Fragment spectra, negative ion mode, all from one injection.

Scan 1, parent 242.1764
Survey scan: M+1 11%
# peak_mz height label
242.1768 100 precursor
226.0272 32
225.1500 86 C13H21O3- (loss of NH3)
225.1215 3
225.0246 2
224.1659 13 C13H22NO2- (loss of H2O)
198.1857 4 C12H24NO- (loss of CO2)
181.1601 46 C12H21O- (loss of CH3NO2)
83.9693 2
76.9878 2
74.9908 4
69.0208 2
Identity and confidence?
C13H24NO3-; most likely C13H25NO3 as [M-H]-. No structure assigned. Confidence 0.97. Eluted at 45 s. Collision energy 77.
Ranked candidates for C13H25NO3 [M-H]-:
- 0.17 13-amino-13-oxotridecanoic acid, NC(=O)CCCCCCCCCCCC(=O)O (in silico)
- 0.83 not listed

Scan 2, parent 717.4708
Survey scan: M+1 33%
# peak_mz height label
717.4707 2 precursor
281.2492 2
253.2175 100 C16H29O2-
251.2020 3
225.1863 2
171.0067 3
152.9960 8 C3H6O5P-
78.9591 20 O3P-
Identity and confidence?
Fragments are those of a phosphatidylglycerol (or its isomer BMP). Mass fits PG 16:1_16:1, C38H71O10P, as [M-H]-. Eluted at 49 s. Collision energy 77.

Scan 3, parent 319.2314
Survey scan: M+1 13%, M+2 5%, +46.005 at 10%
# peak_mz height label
319.2318 81 precursor
80.9653 5 HO3S-
79.9575 100
Annotation?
C17H35O3S-; most likely C17H36O3S as [M-H]-. No structure assigned. Confidence 0.97. Eluted at 44 s. Collision energy 77.
Ranked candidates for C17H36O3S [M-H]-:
- 0.10 heptadecane-1-sulfonic acid, CCCCCCCCCCCCCCCCCS(=O)(=O)O
- 0.90 not listed

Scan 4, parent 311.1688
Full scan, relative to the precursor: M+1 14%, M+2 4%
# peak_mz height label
311.1692 100 precursor
198.0357 1
197.0272 1 C9H9O3S- (loss of C8H18)
184.0201 2 C8H8O3S-•
183.0124 16 C8H7O3S- (loss of C9H20)
170.0049 1
119.0504 9 C8H7O- (loss of C9H20O2S)
93.0347 1
79.9575 20
Annotation?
C17H27O3S-; most likely C17H28O3S as [M-H]-. No structure assigned. Confidence 1.00. Eluted at 47 s. Collision energy 77.
Ranked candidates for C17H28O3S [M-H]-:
- 0.14 4-undecan-3-ylbenzenesulfonic acid, CCCCCCCCC(CC)c1ccc(S(=O)(=O)O)cc1
- 0.08 4-undecan-2-ylbenzenesulfonic acid, CCCCCCCCCC(C)c1ccc(S(=O)(=O)O)cc1
- 0.78 not listed

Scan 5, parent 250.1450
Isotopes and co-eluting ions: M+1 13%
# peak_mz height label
250.1451 100 precursor
235.1215 2 C13H17NO3-•
222.1785 1
218.1187 2 C13H16NO2- (loss of CH4O)
206.1632 1
205.1227 1 C13H17O2- (loss of CH3NO)
Best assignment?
Ion formula C14H20NO3-; adduct and structure open. Confidence 1.00. Eluted at 43 s. Collision energy 77.

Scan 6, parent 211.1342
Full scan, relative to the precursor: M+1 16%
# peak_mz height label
211.1346 26 precursor
167.1444 100 C11H19O- (loss of CO2)
154.0638 68 C8H10O3-•
139.0405 6 C7H7O3- (loss of C5H12)
125.0973 4 C8H13O- (loss of C4H6O2)
111.0817 25 C7H11O- (loss of C5H8O2)
109.0661 28 C7H9O- (loss of C5H10O2)
Identity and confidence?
C12H19O3-; most likely C12H20O3 as [M-H]-. No structure assigned. Confidence 0.99. Eluted at 47 s. Collision energy 77.
Ranked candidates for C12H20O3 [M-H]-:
- 0.06 2-tert-butyl-5,5-dimethyl-4-oxohex-2-enoic acid, CC(C)(C)C(=O)C=C(C(=O)O)C(C)(C)C
- 0.06 3,3-bis(2-methylpropyl)oxolane-2,5-dione, CC(C)CC1(CC(C)C)CC(=O)OC1=O
- 0.06 3,5-ditert-butyl-5-hydroxyfuran-2-one, CC(C)(C)C1=CC(O)(C(C)(C)C)OC1=O
- 0.03 3,4-ditert-butyloxolane-2,5-dione, CC(C)(C)C1C(=O)OC(=O)C1C(C)(C)C
- 0.79 not listed

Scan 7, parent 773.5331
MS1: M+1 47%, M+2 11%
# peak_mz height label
773.5335 3 precursor
281.2487 100 C18H33O2-
171.0067 3
152.9960 8 C3H6O5P-
Identity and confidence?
Fragments are those of a phosphatidylglycerol (or its isomer BMP). Mass fits PG 18:1_18:1, C42H79O10P, as [M-H]-. Double-bond positions are not determined. Eluted at 47 s. Collision energy 77.

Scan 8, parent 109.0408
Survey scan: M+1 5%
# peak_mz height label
109.0410 100 precursor
82.0299 21 C4H4NO- (loss of HCN)
67.0303 75 C3H3N2- (loss of C2H2O)
65.0149 5 C3HN2- (loss of C2H4O)
58.0300 8
50.0038 8 C3N- (loss of C2H5NO)
41.9985 4 CNO- (loss of C4H5N)
40.0194 4 C2H2N- (loss of C3H3NO)
Which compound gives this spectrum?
C5H5N2O-; most likely C5H6N2O as [M-H]-. No structure assigned. Confidence 0.99. Eluted at 22 s. Collision energy 77.
Ranked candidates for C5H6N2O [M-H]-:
- 0.31 N-[(Z)-2-cyanoethenyl]acetamide, CC(=O)NC=CC#N
- 0.08 N-(1-cyanoethenyl)acetamide, C=C(C#N)NC(C)=O
- 0.61 not listed

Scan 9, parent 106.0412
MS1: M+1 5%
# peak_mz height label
106.0413 100 precursor
65.0146 5 C3HN2- (loss of C2H3N)
64.0194 4 C4H2N- (loss of CH2N2)
41.0146 20
What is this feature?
Ion formula C5H4N3-; adduct and structure open. Confidence 1.00. Eluted at 36 s. Collision energy 77.

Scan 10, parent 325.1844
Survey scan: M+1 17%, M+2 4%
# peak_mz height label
325.1848 100 precursor
197.0276 1 C9H9O3S- (loss of C9H20)
184.0202 2
183.0124 16 C8H7O3S- (loss of C10H22)
170.0046 1
119.0504 8 C8H7O-
93.0350 1 C6H5O-
80.9653 1
79.9575 18
What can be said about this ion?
C18H29O3S-; most likely C18H30O3S as [M-H]-. No structure assigned. Confidence 0.99. Eluted at 45 s. Collision energy 77.
Ranked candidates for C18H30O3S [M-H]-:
- 0.14 4-dodecan-3-ylbenzenesulfonic acid, CCCCCCCCCC(CC)c1ccc(S(=O)(=O)O)cc1
- 0.05 2-dodecan-3-ylbenzenesulfonic acid, CCCCCCCCCC(CC)c1ccccc1S(=O)(=O)O
- 0.05 4-dodecan-2-ylbenzenesulfonic acid, CCCCCCCCCCC(C)c1ccc(S(=O)(=O)O)cc1
- 0.76 not listed

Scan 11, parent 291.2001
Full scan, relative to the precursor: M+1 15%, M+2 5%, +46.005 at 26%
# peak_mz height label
291.2004 100 precursor
80.9653 4 HO3S-
79.9575 92
Annotation?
C15H31O3S-; most likely C15H32O3S as [M-H]-. No structure assigned. Likely class: Organic sulfonic acids and derivatives. Confidence 0.97. Eluted at 45 s. Collision energy 77.
Ranked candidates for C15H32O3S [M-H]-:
- 0.30 pentadecane-1-sulfonic acid, CCCCCCCCCCCCCCCS(=O)(=O)O
- 0.03 pentadecane-4-sulfonic acid, CCCCCCCCCCCC(CCC)S(=O)(=O)O
- 0.67 not listed

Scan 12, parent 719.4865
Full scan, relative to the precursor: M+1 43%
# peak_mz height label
719.4867 6 precursor
483.2732 3
281.2487 4 C18H33O2-
255.2329 38 C16H31O2-
253.2174 100 C16H29O2-
171.0067 3
152.9960 9 C3H6O5P-
78.9591 17 O3P-
What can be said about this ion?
Lipid: PG 16:0_16:1 (C38H73O10P, [M-H]-). Eluted at 49 s. Collision energy 77.

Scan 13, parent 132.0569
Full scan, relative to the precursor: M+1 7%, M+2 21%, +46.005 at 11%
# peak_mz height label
132.0569 100 precursor
105.0462 34 C6H5N2- (loss of HCN)
91.0306 74 C5H3N2- (loss of C2H3N)
67.0302 85 C3H3N2- (loss of C4H3N)
65.0146 42 C3HN2- (loss of C4H5N)
50.0040 21 C3N- (loss of C4H6N2)
40.0195 25 C2H2N- (loss of C5H4N2)
Which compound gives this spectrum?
Ion formula C7H6N3-; adduct and structure open. Confidence 1.00. Eluted at 34 s. Collision energy 77.

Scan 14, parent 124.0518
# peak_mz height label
124.0519 38 precursor
82.0411 46 C3H4N3- (loss of C2H2O)
82.0301 21 C4H4NO- (loss of CH2N2)
75.0835 10
66.0098 11
65.0146 13 C3HN2- (loss of C2H5NO)
41.9986 16 CNO- (loss of C4H6N2)
41.0146 100
What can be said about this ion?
Ion formula C5H6N3O-; adduct and structure open. Confidence 1.00. Eluted at 19 s. Collision energy 77.

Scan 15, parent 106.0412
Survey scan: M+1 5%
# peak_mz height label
106.0413 100 precursor
65.0146 5 C3HN2- (loss of C2H3N)
64.0194 5 C4H2N- (loss of CH2N2)
41.0146 19
Which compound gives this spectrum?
Ion formula C5H4N3-; adduct and structure open. Confidence 1.00. Eluted at 5 s. Collision energy 77.

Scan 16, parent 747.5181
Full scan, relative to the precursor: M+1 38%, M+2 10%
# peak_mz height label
747.5179 6 precursor
483.2731 3
281.2486 100 C18H33O2-
255.2330 37 C16H31O2-
254.2211 2
253.2174 5 C16H29O2-
171.0066 3
152.9960 10 C3H6O5P-
78.9591 18 O3P-
What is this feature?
PG 16:0_18:1, C40H77O10P, [M-H]-; phosphatidylglycerol (or its isomer BMP) by its class-specific fragments. Eluted at 49 s. Collision energy 77.

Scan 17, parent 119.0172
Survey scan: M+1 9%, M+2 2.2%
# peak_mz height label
119.0172 100 precursor
101.0066 7 C4H5OS- (loss of H2O)
76.9702 46 CHO2S- (loss of C3H6)
65.9457 3
60.9752 9 CHOS- (loss of C3H6O)
59.9674 9
59.9632 2
53.0405 2 C4H5- (loss of H2O2S)
What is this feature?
Tentative composition C4H7O2S-. Likely class: Sulfonyls. Confidence 0.51. Eluted at 3 s. Collision energy 77.

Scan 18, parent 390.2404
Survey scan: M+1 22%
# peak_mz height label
390.2405 100 precursor
372.2298 10 C21H30N3O3- (loss of H2O)
305.1750 5 C16H23N3O3-•
290.1874 1 C16H24N3O2- (loss of C5H8O2)
289.1566 1 C16H21N2O3- (loss of C5H11NO)
248.1041 4 C12H14N3O3- (loss of C9H18O)
232.0855 2 C12H12N2O3-•
175.0152 7
100.0770 1 C5H10NO-
Annotation?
C21H32N3O4-; most likely C21H33N3O4 as [M-H]-. No structure assigned. Confidence 0.91. Eluted at 45 s. Collision energy 77.
Ranked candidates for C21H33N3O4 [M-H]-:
- 0.14 CC(C)(C)C(=O)Nc1cc(NC(=O)C(C)(C)C)c(O)c(NC(=O)C(C)(C)C)c1 (in silico)
- 0.06 CC(C)(C)NC(=O)c1cc(NC(=O)C(C)(C)C)c(O)c(NC(=O)C(C)(C)C)c1
- 0.03 CC(C)(C)NC(=O)c1cc(NC(=O)C(C)(C)C)cc(NC(=O)C(C)(C)C)c1O
- 0.77 not listed

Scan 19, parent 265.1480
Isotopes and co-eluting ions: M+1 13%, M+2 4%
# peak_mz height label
265.1481 100 precursor
96.9602 95 HO4S- (loss of C12H24)
95.9524 5
79.9575 28
Identity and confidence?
Dodecyl sulfate, CCCCCCCCCCCCOS(=O)(=O)O or a close isomer (C12H26O4S, [M-H]-). Likely class: Organic sulfuric acids and derivatives. Confidence 0.91. Eluted at 44 s. Collision energy 77.
Ranked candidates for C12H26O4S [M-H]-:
- 0.91 Dodecyl sulfate, CCCCCCCCCCCCOS(=O)(=O)O
- 0.09 not listed

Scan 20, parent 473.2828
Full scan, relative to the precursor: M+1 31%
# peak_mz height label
473.2831 100 precursor
458.2602 1 C27H39O4P-•
457.2519 5 C27H38O4P- (loss of CH4)
443.2383 1
267.1160 1 C14H20O3P-
205.1600 12 C14H21O-
173.0971 1 C12H13O-
78.9591 3 O3P-
62.9642 2
59.0139 1
What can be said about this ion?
C28H42O4P-; most likely C28H43O4P as [M-H]-. No structure assigned. Confidence 0.96. Eluted at 44 s. Collision energy 77.
Ranked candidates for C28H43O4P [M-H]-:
- 0.46 bis(2,4-ditert-butylphenyl) hydrogen phosphate, CC(C)(C)c1ccc(OP(=O)(O)Oc2ccc(C(C)(C)C)cc2C(C)(C)C)c(C(C)(C)C)c1
- 0.09 bis(3,5-ditert-butyl-4-hydroxyphenyl)phosphinic acid, CC(C)(C)c1cc(P(=O)(O)c2cc(C(C)(C)C)c(O)c(C(C)(C)C)c2)cc(C(C)(C)C)c1O
- 0.06 CC(C)(C)CC(C)(C)c1ccc(OP(=O)(O)Oc2ccc(C(C)(C)CC(C)(C)C)cc2)cc1
- 0.03 bis(3,5-ditert-butylphenyl) hydrogen phosphate, CC(C)(C)c1cc(OP(=O)(O)Oc2cc(C(C)(C)C)cc(C(C)(C)C)c2)cc(C(C)(C)C)c1
- 0.36 not listed

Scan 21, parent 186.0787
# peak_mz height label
186.0797 54 precursor
167.2114 29
159.0681 75 C8H7N4- (loss of HCN)
144.0571 44 C8H6N3- (loss of CH2N2)
125.0974 51
121.0524 100 C5H5N4- (loss of C4H3N)
113.9273 26
65.0147 36 C3HN2- (loss of C6H7N3)
Best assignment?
C9H8N5-; most likely C9H9N5 as [M-H]-. No structure assigned. Confidence 0.92. Eluted at 14 s. Collision energy 77.

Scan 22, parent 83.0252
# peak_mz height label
83.0252 100 precursor
68.0017 4 C2N2O-•
55.0364 2
48.0463 2
41.9986 13 CNO- (loss of C2H3N)
41.0146 30
40.0194 6 C2H2N- (loss of HNCO)
40.0068 7
What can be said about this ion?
Ion formula C3H3N2O-; adduct and structure open. Confidence 1.00. Eluted at 35 s. Collision energy 77.

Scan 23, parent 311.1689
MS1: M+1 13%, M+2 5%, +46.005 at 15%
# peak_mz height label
311.1689 100 precursor
301.3165 7
276.2700 7
274.8810 11
262.0111 8
183.0127 32 C8H7O3S- (loss of C9H20)
119.0507 9 C8H7O- (loss of C9H20O2S)
79.9576 33
Which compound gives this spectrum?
C17H27O3S-; most likely C17H28O3S as [M-H]-. No structure assigned. Likely class: Benzene and substituted derivatives. Confidence 0.96. Eluted at 8 s. Collision energy 77.
Ranked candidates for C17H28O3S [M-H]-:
- 0.14 4-undecan-3-ylbenzenesulfonic acid, CCCCCCCCC(CC)c1ccc(S(=O)(=O)O)cc1
- 0.08 4-undecan-2-ylbenzenesulfonic acid, CCCCCCCCCC(C)c1ccc(S(=O)(=O)O)cc1
- 0.78 not listed

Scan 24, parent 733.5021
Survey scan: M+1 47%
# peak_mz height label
733.5031 6 precursor
483.2739 3
281.2487 9 C18H33O2-
269.2484 3
267.2331 100 C17H31O2-
255.2331 39 C16H31O2-
253.2175 10 C16H29O2-
241.2177 3
171.0065 4
152.9960 13 C3H6O5P-
78.9591 27 O3P-
What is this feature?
Head-group and chain ions give phosphatidylglycerol (or its isomer BMP): PG 16:0_17:1, C39H75O10P, [M-H]-. Eluted at 48 s. Collision energy 77.

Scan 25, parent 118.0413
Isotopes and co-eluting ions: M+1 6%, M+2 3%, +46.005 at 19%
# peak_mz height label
118.0417 100 precursor
91.0302 42 C5H3N2- (loss of HCN)
65.0148 48 C3HN2- (loss of C3H3N)
64.0196 48 C4H2N- (loss of C2H2N2)
52.9586 33
Annotation?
C6H4N3-; most likely C6H5N3 as [M-H]-. No structure assigned. Confidence 0.97. Eluted at 35 s. Collision energy 77.
Ranked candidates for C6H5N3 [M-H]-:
- 0.36 1H-imidazo[4,5-b]pyridine, c1cnc2nc[nH]c2c1
- 0.05 2-(1H-imidazol-2-yl)prop-2-enenitrile, C=C(C#N)c1ncc[nH]1
- 0.59 not listed

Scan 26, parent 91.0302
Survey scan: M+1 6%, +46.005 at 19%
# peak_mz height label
91.0304 100 precursor
78.9026 6
64.0195 15 C4H2N- (loss of HCN)
64.0069 5 C3N2-•
50.0037 42 C3N- (loss of C2H3N)
40.0194 6
Annotation?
Ion formula C5H3N2-; adduct and structure open. Confidence 1.00. Eluted at 7 s. Collision energy 77.

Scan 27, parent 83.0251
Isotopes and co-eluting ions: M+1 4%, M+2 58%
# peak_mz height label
83.0253 100 precursor
68.0019 5 C2N2O-•
41.9985 11 CNO- (loss of C2H3N)
41.0146 36
40.0193 9 C2H2N- (loss of HNCO)
Annotation?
Ion formula C3H3N2O-; adduct and structure open. Confidence 1.00. Eluted at 2 s. Collision energy 77.

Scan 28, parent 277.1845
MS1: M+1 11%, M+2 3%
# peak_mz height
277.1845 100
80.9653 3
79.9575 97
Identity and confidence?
C14H29O3S-; most likely C14H30O3S as [M-H]-. No structure assigned. Confidence 0.98. Eluted at 46 s. Collision energy 77.
Ranked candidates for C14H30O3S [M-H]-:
- 0.46 tetradecane-1-sulfonic acid, CCCCCCCCCCCCCCS(=O)(=O)O
- 0.03 tetradecane-6-sulfonic acid, CCCCCCCCC(CCCCC)S(=O)(=O)O
- 0.03 tetradecane-5-sulfonic acid, CCCCCCCCCC(CCCC)S(=O)(=O)O
- 0.48 not listed

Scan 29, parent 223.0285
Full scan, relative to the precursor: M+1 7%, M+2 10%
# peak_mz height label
223.0286 100 precursor
206.9973 5 C6H7O6S- (loss of CH4)
152.9681 1
149.0098 6 C4H5O6- (loss of C3H6S)
116.9468 1
93.0015 3 C2H5O2S- (loss of C5H6O4)
74.9909 28 C2H3OS- (loss of C5H8O5)
59.9674 15
Annotation?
Precursor ion composition C7H11O6S-; no structure assigned. Eluted at 44 s. Collision energy 77.

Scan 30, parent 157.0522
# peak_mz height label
157.0517 80 precursor
130.0410 100 C7H4N3- (loss of HCN)
115.0310 35
91.0303 17 C5H3N2- (loss of C3H2N2)
81.0770 12
65.0146 33 C3HN2- (loss of C5H4N2)
59.0139 81
Which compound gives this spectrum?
C8H5N4-; most likely C8H6N4 as [M-H]-. No structure assigned. Confidence 0.93. Eluted at 9 s. Collision energy 77.
Ranked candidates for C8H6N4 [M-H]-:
- 0.05 [3-(cyanoamino)phenyl]cyanamide, N#CNc1cccc(NC#N)c1
- 0.05 [2-(cyanoamino)phenyl]cyanamide, N#CNc1ccccc1NC#N
- 0.05 quinoxaline-2,3-diimine, N=C1N=c2ccccc2=NC1=N
- 0.04 [4-(cyanoamino)phenyl]cyanamide, N#CNc1ccc(NC#N)cc1
- 0.81 not listed

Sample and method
Instrument: Thermo Orbitrap Exploris 240
Run type: pooled QC
Run details: material: Bacterial cells
Title: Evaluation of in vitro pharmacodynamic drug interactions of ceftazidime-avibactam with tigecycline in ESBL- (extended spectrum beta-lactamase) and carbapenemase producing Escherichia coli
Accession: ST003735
